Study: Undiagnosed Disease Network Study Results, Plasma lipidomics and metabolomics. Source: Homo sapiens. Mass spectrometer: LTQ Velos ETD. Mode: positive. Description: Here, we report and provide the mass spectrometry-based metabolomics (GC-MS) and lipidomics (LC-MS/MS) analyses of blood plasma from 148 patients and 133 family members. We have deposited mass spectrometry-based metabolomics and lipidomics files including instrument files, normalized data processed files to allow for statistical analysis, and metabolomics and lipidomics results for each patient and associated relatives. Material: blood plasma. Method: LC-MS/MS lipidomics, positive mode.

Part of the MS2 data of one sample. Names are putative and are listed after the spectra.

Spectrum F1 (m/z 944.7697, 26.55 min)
high [50-100%]: 91.0541 [C7H7+],95.0854 [C7H11+],119.0857 [C9H11+],133.1014 [C10H13+],337.2746 [C21H37O3+],599.5049 [C39H67O4+]
mid [15-50%]: 93.0698 [C7H9+],105.0699 [C8H9+],107.0856 [C8H11+],109.1013 [C8H13+],121.1014 [C9H13+],123.1170 [C9H15+],131.0858 [C10H11+],135.1171 [C10H15+],147.1172 [C11H15+],161.1328 [C12H17+],175.1485 [C13H19+],203.1799 [C15H23+],263.2375 [C18H31O+],600.5088,623.5048 [C41H67O4+],647.5049 [C43H67O4+]
Spectrum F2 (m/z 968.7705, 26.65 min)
high [50-100%]: 623.5052 [C41H67O4+]
mid [15-50%]: 91.0542 [C7H7+],93.0699 [C7H9+],95.0855 [C7H11+],105.0699 [C8H9+],107.0856 [C8H11+],109.1013 [C8H13+],117.0701 [C9H9+],119.0857 [C9H11+],129.0703 [C10H9+],131.0859 [C10H11+],133.1015 [C10H13+],143.0859 [C11H11+],145.1016 [C11H13+],159.1172 [C12H15+],313.2748 [C19H37O3+]
low [0-15%]: 121.1014 [C9H13+],157.1016 [C12H13+],171.1173 [C13H15+],173.1329 [C13H17+],201.1644 [C15H21+],695.5060 [C47H67O4+]
Spectrum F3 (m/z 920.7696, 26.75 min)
high [50-100%]: 95.0855 [C7H11+],337.2746 [C21H37O3+],599.5051 [C39H67O4+]
mid [15-50%]: 91.0541 [C7H7+],93.0698 [C7H9+],105.0699 [C8H9+],107.0856 [C8H11+],109.1013 [C8H13+],119.0857 [C9H11+],121.1014 [C9H13+],123.1171 [C9H15+],131.0859 [C10H11+],133.1015 [C10H13+],135.1172 [C10H15+],147.1173 [C11H15+],161.1329 [C12H17+],175.1485 [C13H19+],203.1799 [C15H23+],263.2376 [C18H31O+],269.2268 [C20H29+],600.5089,623.5054 [C41H67O4+]
Spectrum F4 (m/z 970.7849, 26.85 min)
high [50-100%]: 625.5770 [C39H77O5+],649.5729 [C48H73+],953.8439
mid [15-50%]: 339.3311,623.5761 [C43H75O2+]
low [0-15%]: 627.5569 [C38H75O6+],647.5670,651.5920 [C41H79O5+],671.5696
Spectrum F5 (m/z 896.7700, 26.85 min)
high [50-100%]: 599.5040 [C39H67O4+]
mid [15-50%]: 263.2373 [C18H31O+]
low [0-15%]: 93.0697 [C7H9+],95.0853 [C7H11+],109.1012 [C8H13+],121.1012 [C9H13+],123.1169 [C9H15+],133.1013 [C10H13+],135.1170 [C10H15+],137.1326 [C10H17+],149.1325 [C11H17+],161.1325 [C12H17+],175.1481 [C13H19+],245.2267 [C18H29+],337.2743 [C21H37O3+]
Spectrum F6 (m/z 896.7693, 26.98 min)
high [50-100%]: 879.7717 [C57H101NO5+•]
mid [15-50%]: 597.5455 [C37H73O5+],599.5460,601.5494
low [0-15%]: 861.7744
Spectrum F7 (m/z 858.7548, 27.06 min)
high [50-100%]: 561.4890 [C36H65O4+]
mid [15-50%]: 95.0854 [C7H11+],599.5057 [C39H67O4+]
low [0-15%]: 93.0698 [C7H9+],107.0858 [C8H11+],109.1012 [C8H13+],121.1013 [C9H13+],123.1170 [C9H15+],133.1006 [C10H13+],135.1176 [C10H15+],149.1329 [C11H17+],161.1337,225.2217 [C15H29O+],261.2224 [C18H29O+],263.2369 [C18H31O+],299.2597 [C18H35O3+],559.4711 [C36H63O4+],563.5071,573.4940,600.5078,842.7438,858.7571 [precursor]
Spectrum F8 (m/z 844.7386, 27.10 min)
high [50-100%]: 523.4728 [C33H63O4+]
mid [15-50%]: 95.0853 [C7H11+],109.1012 [C8H13+],203.1796 [C15H23+],285.2425 [C17H33O3+],313.2742 [C19H37O3+],571.4726 [C37H63O4+],577.5193 [C37H69O4+],599.5045 [C39H67O4+]
low [0-15%]: 91.0540 [C7H7+],105.0698 [C8H9+],119.0855 [C9H11+],121.1012 [C9H13+],123.1169 [C9H15+],133.1012 [C10H13+],135.1168 [C10H15+],239.2372 [C16H31O+],269.2265 [C20H29+],287.2370 [C20H31O+],545.4567 [C35H61O4+],547.4732 [C35H63O4+],575.5043 [C37H67O4+]
Spectrum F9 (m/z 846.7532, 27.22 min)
high [50-100%]: 547.4724 [C35H63O4+],549.4885 [C35H65O4+],601.5197 [C39H69O4+]
mid [15-50%]: 95.0854 [C7H11+],109.1012 [C8H13+],573.4876 [C37H65O4+],575.5040 [C37H67O4+]
low [0-15%]: 97.1015 [C7H13+],107.0847 [C8H11+],112.9299,121.1014 [C9H13+],123.1164 [C9H15+],135.1162 [C10H15+],137.1309,211.2059 [C14H27O+],263.2371 [C18H31O+],265.2517 [C18H33O+],297.7000,311.2604,418.9098,451.3936 [C32H51O+],488.7027
Spectrum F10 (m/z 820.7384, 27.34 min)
high [50-100%]: 523.4731 [C33H63O4+],547.4731 [C35H63O4+],575.5042 [C37H67O4+]
mid [15-50%]: 95.0854 [C7H11+],109.1012 [C8H13+],521.4576 [C33H61O4+],549.4885 [C35H65O4+]
low [0-15%]: 97.1011 [C7H13+],111.1168 [C8H15+],121.1013 [C9H13+],123.1169 [C9H15+],135.1170 [C10H15+],137.1327 [C10H17+],149.1330 [C11H17+],211.2060 [C14H27O+],239.2373 [C16H31O+],245.2278 [C18H29+],263.2374 [C18H31O+],285.2420 [C17H33O3+],313.2743 [C19H37O3+],577.5201 [C37H69O4+],603.5363 [C39H71O4+]
Spectrum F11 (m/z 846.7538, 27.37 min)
high [50-100%]: 547.4731 [C35H63O4+],549.4882 [C35H65O4+],573.4882 [C37H65O4+]
mid [15-50%]: 95.0853 [C7H11+],109.1012 [C8H13+],121.1012 [C9H13+],551.5043 [C35H67O4+],575.5040 [C37H67O4+],601.5199 [C39H69O4+]
low [0-15%]: 97.1009 [C7H13+],107.0855 [C8H11+],123.1169 [C9H15+],135.1169 [C10H15+],137.1328 [C10H17+],149.1326 [C11H17+],211.2057 [C14H27O+],239.2373 [C16H31O+],261.2216 [C18H29O+],263.2374 [C18H31O+],265.2528 [C18H33O+],313.2742 [C19H37O3+],577.5182 [C37H69O4+]
Spectrum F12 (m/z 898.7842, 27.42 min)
high [50-100%]: 599.5045 [C39H67O4+],601.5198 [C39H69O4+]
mid [15-50%]: 95.0853 [C7H11+],109.1012 [C8H13+],121.1011 [C9H13+],135.1169 [C10H15+],263.2372 [C18H31O+],265.2531 [C18H33O+],603.5353 [C39H71O4+]
low [0-15%]: 93.0697 [C7H9+],107.0855 [C8H11+],123.1169 [C9H15+],133.1021 [C10H13+],137.1326 [C10H17+],149.1329 [C11H17+],161.1323 [C12H17+],163.1487 [C12H19+],247.2422 [C18H31+],261.2217 [C18H29O+],339.2903 [C21H39O3+],575.5032 [C37H67O4+],625.5204 [C41H69O4+]

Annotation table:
F1 (944.7697): Lipid: TG 58:10 (C61H98O6, [M+NH4]+). Only the total of carbons and double bonds is known.
F2 (968.7705): Lipid: TG 60:12 (C63H98O6, [M+NH4]+). Only the total of carbons and double bonds is known.
F3 (920.7696): triacylglycerol; TG 56:8; C59H98O6; [M+NH4]+. Sum composition; the individual chains are not resolved.
F4 (970.7849): Tentative composition C63H104NO6+.
F5 (896.7700): Lipid: TG 54:6 (C57H98O6, [M+NH4]+).
F6 (896.7693): The ion is C57H102NO6+. Class: Glycerolipids.
F7 (858.7548): Lipid: TG 51:4 (C54H96O6, [M+NH4]+). Only the total of carbons and double bonds is known.
F8 (844.7386): [M+NH4]+ of TG 50:4, C53H94O6 (rule-based lipid annotation). Sum composition; the individual chains are not resolved.
F9 (846.7532): Lipid: TG 50:3 (C53H96O6, [M+NH4]+).
F10 (820.7384): [M+NH4]+ of TG 48:2, C51H94O6 (rule-based lipid annotation).
F11 (846.7538): triacylglycerol; TG 50:3; C53H96O6; [M+NH4]+. Sum composition; the individual chains are not resolved.
F12 (898.7842): triacylglycerol; TG 54:5; C57H100O6; [M+NH4]+. Sum composition; the individual chains are not resolved.
